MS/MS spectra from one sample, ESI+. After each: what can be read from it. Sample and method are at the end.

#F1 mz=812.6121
812.6058 7 C46H87NO8P+ (precursor)
810.5892 12
809.5844 10
808.5846 5
752.5277 4
751.5212 10
750.5142 4
749.5083 4
627.5330 11 C41H71O4+
626.5042 3
625.5143 6 C34H74O7P+
606.5428 3
605.5549 4
337.2755 3
207.9984 4
185.0784 4
184.0720 100
146.9849 6
Annotation: Ion C46H87NO8P+, likely [M+H]+ of C46H86NO8P; structure open. Class: Glycerophospholipids. RT 687 s.

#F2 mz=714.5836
577.5087 6
559.4918 6 C33H67O6+
535.5071 6 C35H67O3+
519.5264 9
452.3073 10
444.3301 9 C24H46NO6+
378.2824 5 C19H40NO6+
369.3476 6
352.1944 8 C15H30NO8+
313.2710 5 C19H37O3+
278.2810 11
270.2729 8
265.2463 5
264.2652 36
252.2724 6
235.2486 5
217.0485 7 C12H9O4+
184.0727 100
Annotation: Lipid: HexCer 35:1;O2 (C41H79NO8, [M+H]+). Only the total of carbons and double bonds is known. RT 689 s.

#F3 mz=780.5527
780.5512 55 C42H80NNaO8P+ (precursor)
724.4984 12
723.4950 31
722.4810 18 C39H72NaO8P+•
721.4809 49
600.5035 13
599.5010 35
598.4888 21
597.4829 55
578.5237 6
577.5199 21
576.5031 8
575.5071 17
185.0768 7
184.0726 100
164.9913 11 C2H7NaO5P+
146.9814 69 C2H5NaO4P+
86.0959 5 C5H12N+
Annotation: The ion is C42H80NNaO8P+. Class: Glycerophospholipids. RT 669 s.

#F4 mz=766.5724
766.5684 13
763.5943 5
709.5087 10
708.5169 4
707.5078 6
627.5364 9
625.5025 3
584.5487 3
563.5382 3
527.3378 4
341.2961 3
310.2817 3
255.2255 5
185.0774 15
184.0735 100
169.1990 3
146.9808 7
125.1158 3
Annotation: The ion is C44H81NO7P+. Class: Glycerophospholipids. RT 746 s.

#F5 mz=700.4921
641.4116 3
561.5229 4 C37H69O3+
518.4205 3
514.4657 3
495.4395 3
438.3055 3
369.3580 2
339.2905 19 C24H37N+•
338.2820 4
337.2693 4
314.2880 3
313.2719 6 C19H37O3+
201.1682 2
191.1737 4
185.0750 4
184.0722 100
163.1412 3
146.9862 13
Annotation: Ion C38H71NO8P+, likely [M+H]+ of C38H70NO8P; structure open. Class: Glycerophospholipids. RT 787 s.

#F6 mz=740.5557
684.5033 5
683.4995 12 C39H72O7P+ (C3H7N lost)
682.4845 10
681.4927 8
603.5376 11
587.3750 5
559.5088 7
294.2834 4
279.2676 4 C19H35O+
219.1313 4
186.0768 12
185.1308 5 C14H17+
185.0745 20
184.0742 100
164.9892 6
164.0104 4 C4H7NO4P+
120.9654 5
86.0974 7
Annotation: ether phosphatidylcholine; PC O-34:4; C42H78NO7P; [M+H]+. Sum composition; the individual chains are not resolved. RT 721 s.

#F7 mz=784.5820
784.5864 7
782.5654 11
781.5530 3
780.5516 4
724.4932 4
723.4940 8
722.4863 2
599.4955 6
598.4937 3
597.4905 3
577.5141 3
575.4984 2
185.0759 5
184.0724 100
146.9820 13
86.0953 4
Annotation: Ion C44H83NO8P+, likely [M+H]+ of C44H82NO8P; structure open. Class: Glycerophospholipids. RT 779 s.

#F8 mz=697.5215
697.5281 10 C37H75N2NaO6P+ (precursor)
655.3009 5
639.4564 7
638.4521 7 C34H66NNaO6P+ (C3H9N lost)
519.5909 9
515.4915 6
514.4648 13
364.2999 5 C26H38N+
337.2708 16
336.2570 6
313.2800 6
297.1285 6
264.2707 9
184.0748 100
177.1130 5
167.1387 5
149.0920 6
91.0535 10 C7H7+
Annotation: The ion is C37H75N2NaO6P+. RT 643 s.

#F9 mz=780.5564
780.5474 5 C44H79NO8P+ (precursor)
778.5344 4
723.4904 8 C41H72O8P+ (C3H7N lost)
600.5009 2
599.4982 7 C39H67O4+
596.4755 2
595.4711 4
389.3038 5 C25H41O3+
337.2737 4 C21H37O3+
185.0768 8
184.0732 100
146.9797 10
Annotation: Ion C44H79NO8P+, likely [M+H]+ of C44H78NO8P; structure open. Class: Glycerophospholipids. RT 573 s.

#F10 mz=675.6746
339.3434 18
338.3415 100 C22H44NO+
322.3261 9
321.3151 27 C22H41O+
313.2834 6 C18H37N2O2+
311.2565 10
304.3062 8
303.3029 15 C22H39+
226.2154 9 C14H28NO+
184.1701 5
184.0747 12
170.1539 4 C10H20NO+
156.1365 5
135.1160 7 C10H15+
128.1047 7
125.0962 6 C8H13O+
109.1005 5 C8H13+
100.0766 5
Annotation: The ion is C44H87N2O2+. Class: Fatty Acyls. RT 590 s.

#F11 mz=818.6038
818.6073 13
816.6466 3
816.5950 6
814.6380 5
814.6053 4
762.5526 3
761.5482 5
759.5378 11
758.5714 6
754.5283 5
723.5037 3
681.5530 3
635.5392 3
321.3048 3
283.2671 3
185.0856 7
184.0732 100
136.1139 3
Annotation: ether phosphatidylcholine; PC O-40:7; C48H84NO7P; [M+H]+. RT 669 s.

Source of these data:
Source: Homo sapiens
Acquired on: maXis
Study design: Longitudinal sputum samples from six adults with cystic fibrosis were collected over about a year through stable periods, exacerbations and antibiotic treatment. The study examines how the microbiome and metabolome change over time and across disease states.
Clinical group: cystic fibrosis
Material: sputum
Method: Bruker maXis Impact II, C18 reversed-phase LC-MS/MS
Extract: ethyl acetate and methanol
Data set: Longitudinal CF Sputum Samples
Tags: Cystic Fibrosis
Repository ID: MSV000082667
